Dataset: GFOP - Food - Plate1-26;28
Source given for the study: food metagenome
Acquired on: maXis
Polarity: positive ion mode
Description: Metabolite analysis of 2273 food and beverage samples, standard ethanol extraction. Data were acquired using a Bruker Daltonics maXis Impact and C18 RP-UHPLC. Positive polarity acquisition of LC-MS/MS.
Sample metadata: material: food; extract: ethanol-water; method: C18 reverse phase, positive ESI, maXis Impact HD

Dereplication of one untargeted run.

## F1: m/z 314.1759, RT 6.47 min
103.054;21 "C8H7+"
112.076;3
131.049;100 "C9H7O+"
132.052;9
135.044;6 "C8H7O2+"
138.091;19 "C8H12NO+"
153.115;3
161.060;26 "C10H9O2+"
201.091;3
314.175;11 "precursor"
Call: Composition C19H24NO3+; not identified further. Likely class: Benzodioxoles. (p = 1.00)

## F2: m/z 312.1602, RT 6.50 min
112.076;9 "C6H10NO+"
131.049;33 "C9H7O+"
141.070;75 "C11H9+"
142.073;9
161.060;9 "C10H9O2+"
169.065;100 "C12H9O+"
170.068;12
197.060;28 "C13H9O2+"
199.076;24 "C13H11O2+"
227.071;56 "C14H11O3+"
Call: Composition C19H22NO3+; not identified further. Likely class: Benzodioxoles. (p = 1.00)

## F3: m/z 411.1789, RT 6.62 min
176.045;3
193.086;7 "C11H13O3+"
194.089;5
201.052;11 "C10H10NaO3+"
216.076;100 "C11H13NaO3+•"
217.080;14
234.086;3
254.046;3
272.058;5
411.180;37 "precursor"
Call: Likely formula C22H28O6 ([M+Na]+, ion C22H28NaO6+). (p = 0.96).
Candidates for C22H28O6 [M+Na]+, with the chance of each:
C=CCc1cc(OC)c(OC(C)C(O)c2ccc(OC)c(OC)c2)c(OC)c1, p=30%
C=CCc1cc(OC)c(OC(C)C(OC)c2ccc(O)c(OC)c2)c(OC)c1, p=19%
not listed, p=51%

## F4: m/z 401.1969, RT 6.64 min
105.070;7 "C8H9+"
118.041;10
133.065;25 "C9H9O+"
150.067;13 "C9H10O2+•"
161.059;8 "C10H9O2+"
165.091;28 "C10H13O2+"
192.078;6
193.086;100 "C11H13O3+ (piece *Oc1c(OC)cc(CC=C)cc1OC)"
194.090;12
208.110;19 "C12H16O3+•"
Call: C23H30O7, seen as [M+H-H2O]+. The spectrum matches 2-(4-Allyl-2,6-dimethoxyphenoxy)-1-(3,4,5-trimethoxyphenyl)-1-propanol, C(O)(c1cc(OC)c(OC)c(OC)c1)C(C)Oc1c(OC)cc(CC=C)cc1OC (MSI level 2). (Lignans, neolignans and related compounds)

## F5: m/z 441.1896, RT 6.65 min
133.065;3
176.045;4
193.086;15
194.090;8
195.092;5
201.052;11 "C10H10NaO3+"
216.076;100 "C11H13NaO3+•"
217.080;15
272.057;6
441.189;42 "precursor"
Call: Formula C23H30O7, ion [M+Na]+. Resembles 2-(4-Allyl-2,6-dimethoxyphenoxy)-1-(3,4,5-trimethoxyphenyl)-1-propanol (C=CCc1cc(OC)c(OC(C)C(O)c2cc(OC)c(OC)c(OC)c2)c(OC)c1) but not peak for peak; possibly an isomer. Class: Lignans, neolignans and related compounds.

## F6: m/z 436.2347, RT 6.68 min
105.069;4
118.041;6
133.065;10 "C9H9O+"
150.068;7
151.074;3
161.060;6 "C10H9O2+"
165.091;18 "C10H13O2+"
193.086;100 "C11H13O3+"
194.090;12
208.109;16 "C12H16O3+•"
Call: Likely formula C23H30O7 ([M+NH4]+, ion C23H34NO7+). (p = 0.96).
Candidates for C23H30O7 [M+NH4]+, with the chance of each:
C=CCc1cc(OC)c(OC(C)C(O)c2cc(OC)c(OC)c(OC)c2)c(OC)c1, p=25%
C=CCc1cc(OC)c(OC(C)C(OC)c2cc(OC)c(O)c(OC)c2)c(OC)c1 (in silico), p=9%
not listed, p=66%

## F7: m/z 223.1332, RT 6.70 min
91.055;9
93.070;9 "C7H9+"
105.045;8
119.049;10 "C8H7O+"
120.057;12 "C8H8O+•"
121.064;19 "C8H9O+"
148.052;19 "C9H8O2+•"
177.128;17 "C12H17O+"
205.123;100 "C13H17O2+"
206.126;10
Call: Likely formula C13H18O3 ([M+H]+, ion C13H19O3+). (p = 0.96).
Candidates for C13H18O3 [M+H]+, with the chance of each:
1-(2,6-dihydroxy-4-pentylphenyl)ethanone, CCCCCc1cc(O)c(C(C)=O)c(O)c1, p=8%
2-hydroxy-3-methyl-5-(3-methylbutyl)benzoic acid, Cc1cc(CCC(C)C)cc(C(=O)O)c1O, p=4%
1-(2,4-dihydroxy-3-pentylphenyl)ethanone, CCCCCc1c(O)ccc(C(C)=O)c1O, p=3%
not listed, p=85%

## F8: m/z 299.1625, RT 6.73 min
122.037;16 "C7H6O2+•"
137.059;100 "C8H9O2+"
138.064;31
139.066;9
179.004;6
197.010;6
198.016;8
215.023;12
215.098;11
233.107;14
Call: Composition C17H24NaO3+; not identified further. Likely class: Phenols. This ion alone may not settle the call. (p = 0.98)

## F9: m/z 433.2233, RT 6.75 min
154.062;21 "C8H10O3+•"
169.085;52 "C9H13O3+ (piece *c1cc(OC)c(OC)c(OC)c1)"
181.086;100 "C10H13O3+"
193.087;32 "C11H13O3+"
195.102;29 "C11H15O3+"
197.081;25 "C10H13O4+"
209.117;17 "C12H17O3+"
216.115;86 "C14H16O2+•"
232.109;26 "C14H16O3+•"
247.133;53 "C15H19O3+"
Call: [M+H]+, C24H32O7, O(C)c1cc(C2OC(c3cc(OC)c(OC)c(OC)c3)C(C)C2C)cc(OC)c1OC, 3,4-dimethyl-2,5-bis(3,4,5-trimethoxyphenyl)oxolane [level 2]. (Lignans, neolignans and related compounds > Furanoid lignans)

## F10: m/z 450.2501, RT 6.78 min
169.086;58 "C9H13O3+ (piece *c1cc(OC)c(OC)c(OC)c1)"
181.086;85 "C10H13O3+"
195.101;26 "C11H15O3+"
197.081;33 "C10H13O4+"
209.117;18 "C12H17O3+"
216.115;95 "C14H16O2+•"
217.119;22
232.110;25 "C14H16O3+•"
247.133;100 "C15H19O3+"
265.144;17 "C15H21O4+ (piece *C1OC(c2cc(OC)c(OC)c(OC)c2)C(C)C1C)"
Call: Neutral formula C24H32O7 ([M+NH4]+); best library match 3,4-dimethyl-2,5-bis(3,4,5-trimethoxyphenyl)oxolane, SMILES COc1c(OC)cc(C2OC(c3cc(OC)c(OC)c(OC)c3)C(C)C2C)cc1OC. Belongs to Lignans, neolignans and related compounds / Furanoid lignans.

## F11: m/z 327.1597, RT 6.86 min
137.060;17 "C8H9O2+"
188.083;21 "C12H12O2+•"
207.044;19
211.076;16 "C14H11O2+"
239.071;65 "C15H11O3+"
242.058;14 "C14H10O4+•"
254.093;16 "C16H14O3+•"
257.081;100 "C15H13O4+"
271.097;29 "C16H15O4+"
286.121;43
Call: Likely formula C20H22O4 ([M+H]+, ion C20H23O4+). (p = 0.95).
Candidates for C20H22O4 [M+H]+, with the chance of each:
Dehydrodieugenol, C=CCc1cc(OC)c(O)c(-c2cc(CC=C)cc(OC)c2O)c1, p=25%
C=CCc1cc(-c2cccc(OC)c2O)c(O)c(OC)c1CC=C, p=10%
C=CCc1cc(OC)c(O)cc1-c1cc(O)c(OC)cc1CC=C, p=10%
CC=Cc1cc(OC)c2c(c1)C(C)C(c1ccc(O)c(OC)c1)O2, p=6%
C=CCc1cc(O)c(O)c(-c2cc(CC=C)cc(OC)c2OC)c1, p=4%
not listed, p=45%

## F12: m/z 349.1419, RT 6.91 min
131.001;10
137.060;100 "C8H9O2+"
138.062;6
149.012;9
156.035;6
175.075;11 "C11H11O2+"
191.021;4
311.062;7
313.213;5
331.226;8
Call: Likely formula C20H22O4 ([M+Na]+, ion C20H22NaO4+). This ion alone may not settle the call. (p = 0.91)

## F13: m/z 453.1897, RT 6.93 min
105.071;4
118.042;4
133.065;12 "C9H9O+"
150.067;6
165.091;16 "C10H13O2+"
178.098;5
193.086;100 "C11H13O3+"
194.090;15
313.275;8
393.168;4 "C22H26NaO5+"
Call: C24H30O7, [M+Na]+: 2-(4-Allyl-2,6-dimethoxyphenoxy)-1-(3,4-dimethoxyphenyl)propyl acetate or an isomer (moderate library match). CC(Oc1c(OC)cc(CC=C)cc1OC)C(OC(C)=O)c1ccc(OC)c(OC)c1. (Benzene and substituted derivatives)

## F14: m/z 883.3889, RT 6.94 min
193.086;100 "C11H13O3+"
194.090;15
371.185;3
393.168;34
394.172;9
453.189;33
454.192;9
Call: Composition C48H60NaO14+; not identified further. Likely class: Benzene and substituted derivatives. (p = 0.99).
Candidates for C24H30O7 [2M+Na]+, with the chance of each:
C=CCc1cc(OC)c(OC(C)C(OC(C)=O)c2ccc(OC)c(OC)c2)c(OC)c1, p=30%
C=CCc1ccc(OC)c(OC(C)C(OC(C)=O)c2ccc(OC)c(OC)c2)c1OC, p=16%
Piperkadsin b, C=CCC1(C(C)C(OC(C)=O)c2ccc(OC)c(OC)c2)C=C(OC)C(OC)=CC1=O, p=6%
not listed, p=48%

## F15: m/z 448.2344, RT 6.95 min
105.070;3 "C8H9+"
118.041;4
133.065;11 "C9H9O+"
150.067;4
151.075;3 "C9H11O2+"
161.059;4 "C10H9O2+"
165.091;17 "C10H13O2+"
178.099;5
193.086;100 "C11H13O3+ (piece *Oc1c(OC)cc(CC=C)cc1OC)"
194.089;11
Call: [M+NH4]+ of 2-(4-Allyl-2,6-dimethoxyphenoxy)-1-(3,4-dimethoxyphenyl)propyl acetate (C24H30O7); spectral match. C(OC(C)=O)(c1ccc(OC)c(OC)c1)C(C)Oc1c(OC)cc(CC=C)cc1OC. Compound class: Benzenoids / Benzene and substituted derivatives.

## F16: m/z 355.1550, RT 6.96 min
105.070;13 "C8H9+"
118.041;21 "C8H6O+•"
124.050;10
133.064;53 "C9H9O+"
135.080;10 "C9H11O+"
150.067;29 "C9H10O2+•"
151.076;23 "C9H11O2+"
161.060;14 "C10H9O2+"
165.092;37 "C10H13O2+"
193.087;100 "C11H13O3+"
Call: Composition C21H23O5+; not identified further. (p = 1.00).
Candidates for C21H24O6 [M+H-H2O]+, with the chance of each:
C=CCc1cc(OC)c(OC(C)C(O)c2ccc3c(c2)OCO3)c(OC)c1, p=39%
not listed, p=61%

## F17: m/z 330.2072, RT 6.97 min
93.070;6 "C7H9+"
107.087;6
131.048;8
135.044;100 "C8H7O2+"
136.050;6
145.028;9 "C9H5O2+"
149.059;11 "C9H9O2+"
161.059;11 "C10H9O2+"
177.055;23 "C10H9O3+"
229.122;6 "C15H17O2+"
Call: Composition C20H28NO3+; not identified further. Likely class: Benzodioxoles. (p = 1.00)

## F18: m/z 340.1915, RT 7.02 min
103.054;19 "C8H7+"
112.076;61 "C6H10NO+"
131.049;100 "C9H7O+"
132.052;9
138.091;19 "C8H12NO+"
161.059;28 "C10H9O2+"
164.107;26 "C10H14NO+"
178.124;7
179.131;51 "C11H17NO+•"
340.192;31 "precursor"
Call: Composition C21H26NO3+; not identified further. Likely class: Benzodioxoles. (p = 0.99)

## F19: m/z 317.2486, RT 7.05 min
103.054;6 "C8H7+"
117.070;5 "C9H9+"
131.049;33 "C9H7O+"
137.060;100 "C8H9O2+"
145.065;26 "C10H9O+"
151.076;4 "C9H11O2+"
159.081;8 "C11H11O+"
163.076;46 "C10H11O2+"
177.091;32 "C11H13O2+"
191.106;8 "C12H15O2+"
Call: Composition C21H33O2+; not identified further. (p = 1.00).
Candidates, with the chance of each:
CCCCCCCCCC=CC(O)CCc1ccc(O)c(OC)c1 as [M+H-H2O]+ (in silico), p=6%
1-(4-hydroxy-3-methoxyphenyl)tetradecane-3,5-diol, CCCCCCCCCC(O)CC(O)CCc1ccc(O)c(OC)c1 as [M+H-2H2O]+, p=5%
not listed, p=89%

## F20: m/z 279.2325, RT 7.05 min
67.054;5 "C5H7+"
81.070;18 "C6H9+"
95.086;25 "C7H11+"
107.084;5
109.101;8 "C8H13+"
121.100;4
122.036;8
123.118;4
137.059;100 "C8H9O2+"
138.061;7
Call: Composition C18H31O2+; not identified further. Likely class: Fatty Acyls. (p = 1.00)

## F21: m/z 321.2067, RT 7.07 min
103.054;5 "C8H7+"
117.069;4 "C9H9+"
122.036;4
131.049;27 "C9H7O+"
137.059;100 "C8H9O2+"
138.063;8
145.064;6
163.075;26 "C10H11O2+"
164.079;3
177.091;6 "C11H13O2+"
Call: Composition C19H29O4+; not identified further. (p = 1.00)

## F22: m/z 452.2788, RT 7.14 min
95.086;8 "C7H11+"
98.984;22 "H4O4P+"
109.101;7 "C8H13+"
155.010;37 "C3H8O5P+"
173.021;14 "C3H10O6P+"
245.227;11 "C18H29+"
263.237;22 "C18H31O+"
269.080;10
337.274;100
338.280;24
Call: Composition C21H43NO7P+; not identified further. Likely class: Glycerophospholipids. (p = 0.99)

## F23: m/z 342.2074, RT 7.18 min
86.096;6 "C5H12N+ (piece *N1CCCCC1)"
112.076;11 "C6H10NO+ (piece *C(=O)N1CCCCC1)"
131.049;12 "C9H7O+"
135.044;100 "C8H7O2+"
136.047;7
138.091;7 "C8H12NO+ (piece *C=CC(=O)N1CCCCC1)"
161.060;7 "C10H9O2+ (piece *CC=Cc1ccc2c(c1)OCO2)"
199.112;5 "C14H15O+"
229.123;11 "C15H17O2+ (piece *C=CCCCCC=Cc1ccc2c(c1)OCO2)"
342.207;41 "precursor"
Call: Putatively Pipernonaline (C21H27NO3, [M+H]+): C1CCN(C(=O)C=CCCCCC=Cc2ccc3c(c2)OCO3)CC1. Compound class: Organoheterocyclic compounds / Benzodioxoles.

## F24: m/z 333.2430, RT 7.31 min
117.070;24 "C9H9+"
119.085;20 "C9H11+"
137.059;44 "C8H9O2+"
145.065;100 "C10H9O+"
146.068;10
162.067;27 "C10H10O2+•"
163.072;6
175.075;5 "C11H11O2+"
177.091;94 "C11H13O2+"
178.095;10
Call: Composition C21H33O3+; not identified further. Likely class: Phenols. (p = 1.00)

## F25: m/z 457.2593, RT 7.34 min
137.059;47 "C8H9O2+"
149.060;8 "C9H9O2+"
187.076;10 "C12H11O2+"
191.070;6 "C11H11O3+"
209.059;9 "C14H9O2+"
227.070;8 "C14H11O3+"
233.081;10 "C13H13O4+"
261.185;9 "C17H25O2+"
269.081;100 "C16H13O4+"
270.084;20
Call: Ion formula probably C27H37O6+. (p = 0.54)

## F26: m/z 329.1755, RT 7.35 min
119.086;15 "C9H11+"
122.035;7
133.065;37 "C9H9O+"
135.044;100 "C8H7O2+ methylenedioxybenzyl or methoxybenzoyl"
137.060;83 "C8H9O2+"
138.064;9
147.117;12 "C11H15+"
149.059;11 "C9H9O2+"
151.073;13
175.112;40 "C12H15O+"
Call: [M+H]+, C20H24O4, c1(O)ccc(CC(C)C(C)Cc2ccc3c(c2)OCO3)cc1OC, 4-[4-(1,3-benzodioxol-5-yl)-2,3-dimethylbutyl]-2-methoxyphenol [level 2]. Compound class: Dibenzylbutane lignans.

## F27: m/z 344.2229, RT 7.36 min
86.096;5 "C5H12N+ (piece *N1CCCCC1)"
112.076;10 "C6H10NO+ (piece *C(=O)N1CCCCC1)"
135.044;100 "C8H7O2+"
136.047;8
149.060;2
154.123;3 "C9H16NO+ (piece *CCCC(=O)N1CCCCC1)"
222.185;6 "C14H24NO+ (piece *C=CCCCCCCC(=O)N1CCCCC1)"
344.223;27 "precursor"
Call: Level 2: Piperolein B | C21H29NO3 | [M+H]+ | c12ccc(C=CCCCCCCC(=O)N3CCCCC3)cc1OCO2. (Benzodioxoles)

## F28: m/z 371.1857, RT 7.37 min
143.086;45 "C11H11+"
166.063;25 "C9H10O3+•"
171.080;47 "C12H11O+"
175.075;31 "C11H11O2+"
176.083;33
181.086;53 "C10H13O3+"
188.083;100 "C12H12O2+•"
192.078;26 "C11H12O3+•"
195.103;31
203.107;74 "C13H15O2+"
Call: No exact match. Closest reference: 2-Methoxy-4-{(2S,3R)-7-methoxy-3-methyl-5-[(1E)-1-propen-1-yl]-2,3-dihydro-1-benzofuran-2-yl}phenol, CC=Cc1cc(OC)c2c(c1)C(C)C(c1ccc(O)c(OC)c1)O2 ([M+H]+ 327.1591), shifted by +44.0262 (+C2H4O). 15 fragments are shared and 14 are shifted. Ion C22H27O5+, neutral C22H26O5. Treat the relationship as a lead only.

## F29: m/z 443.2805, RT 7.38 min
135.116;42 "C10H15+"
137.060;35 "C8H9O2+"
145.028;15 "C9H5O2+"
177.054;100 "C10H9O3+"
207.138;19 "C13H19O2+"
257.190;19 "C18H25O+"
275.202;27 "C18H27O2+"
291.161;19
425.270;84 "C27H37O4+"
426.274;19
Call: Ion formula probably C27H39O5+. (p = 0.86)

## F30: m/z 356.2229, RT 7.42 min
103.054;4 "C8H7+"
123.044;4 "C7H7O2+"
131.048;20 "C9H7O+"
135.044;100 "C8H7O2+"
135.117;4
136.048;10
137.059;24 "C8H9O2+"
145.066;4 "C10H9O+"
157.065;4 "C11H9O+"
161.060;9 "C10H9O2+"
Call: Composition C22H30NO3+; not identified further. Likely class: Benzodioxoles. (p = 1.00)

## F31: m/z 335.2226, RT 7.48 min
136.051;4
146.073;10 "C10H10O+•"
147.078;3
151.075;100 "C9H11O2+"
152.079;9
160.088;3
177.091;45 "C11H13O2+"
178.094;4
191.107;11 "C12H15O2+"
275.202;3
Call: Composition C20H31O4+; not identified further. (p = 1.00)

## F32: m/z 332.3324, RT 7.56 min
91.054;67 "C7H7+"
92.056;4
119.085;6 "C9H11+"
149.059;5
177.092;3
212.240;3
240.268;100 "C16H34N+"
241.273;13
332.332;98 "precursor"
Call: Benzyl-dimethyl-tetradecylammonium, CCCCCCCCCCCCCC[N+](C)(C)Cc1ccccc1 or a close isomer (C23H42N, [M]+). Likely class: Benzene and substituted derivatives. (p = 0.96).
Candidates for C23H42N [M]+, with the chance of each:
Benzyl-dimethyl-tetradecylammonium, CCCCCCCCCCCCCC[N+](C)(C)Cc1ccccc1, p=96%
not listed, p=4%

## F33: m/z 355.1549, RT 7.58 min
128.061;26
133.065;50 "C9H9O+"
143.085;48 "C11H11+"
145.065;28 "C10H9O+"
165.055;79 "C9H9O3+"
171.081;49 "C12H11O+"
176.046;40 "C10H8O3+•"
179.071;39 "C10H11O3+"
188.083;100 "C12H12O2+•"
203.106;43 "C13H15O2+"
Call: Level 3: C21H22O5 | [M+H]+ | CC=Cc1cc(OC)c2c(c1)C(C)C(c1cc(OC)c3c(c1)OCO3)O2 or isomer. (Phenylpropanoids and polyketides / 2-arylbenzofuran flavonoids)

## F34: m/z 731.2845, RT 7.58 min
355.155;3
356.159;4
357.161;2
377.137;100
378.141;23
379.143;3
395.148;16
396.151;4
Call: Composition C42H44NaO10+; not identified further. (p = 0.94)

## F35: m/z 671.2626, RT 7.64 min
137.060;4 "C8H9O2+"
326.147;4
347.127;100 "C22H19O4+"
348.131;21
365.137;11 "C20H22NaO5+"
669.503;6
Call: Composition C40H40NaO8+; not identified further. (p = 0.92)

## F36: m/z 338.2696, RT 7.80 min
97.028;3
121.052;11 "C7H7NO+•"
124.039;100 "C6H6NO2+"
125.043;5
138.055;4
142.049;46 "C6H8NO3+"
143.052;4
151.074;9
320.258;11 "C20H34NO2+"
338.269;72 "precursor"
Call: Likely formula C20H35NO3 ([M+H]+, ion C20H36NO3+). (p = 0.95)

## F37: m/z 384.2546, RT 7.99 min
103.054;4 "C8H7+"
131.049;16 "C9H7O+"
135.044;100 "C8H7O2+"
136.047;7
149.058;3
161.059;13 "C10H9O2+"
175.075;5 "C11H11O2+"
187.075;3 "C12H11O2+"
283.170;6 "C19H23O2+"
384.255;18 "precursor"
Call: Neutral formula C24H33NO3 ([M+H]+); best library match guineensine, SMILES CC(C)CNC(=O)C=CC=CCCCCCCC=Cc1ccc2c(c1)OCO2. Chain isomers are possible. Belongs to Organoheterocyclic compounds / Benzodioxoles.

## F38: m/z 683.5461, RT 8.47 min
193.087;17
216.073;5
353.201;4
353.268;100 "C21H37O4+"
354.271;23
355.275;4
616.956;5
681.361;4
681.457;5
Call: Composition C38H76NaO8+; not identified further. (p = 0.95)
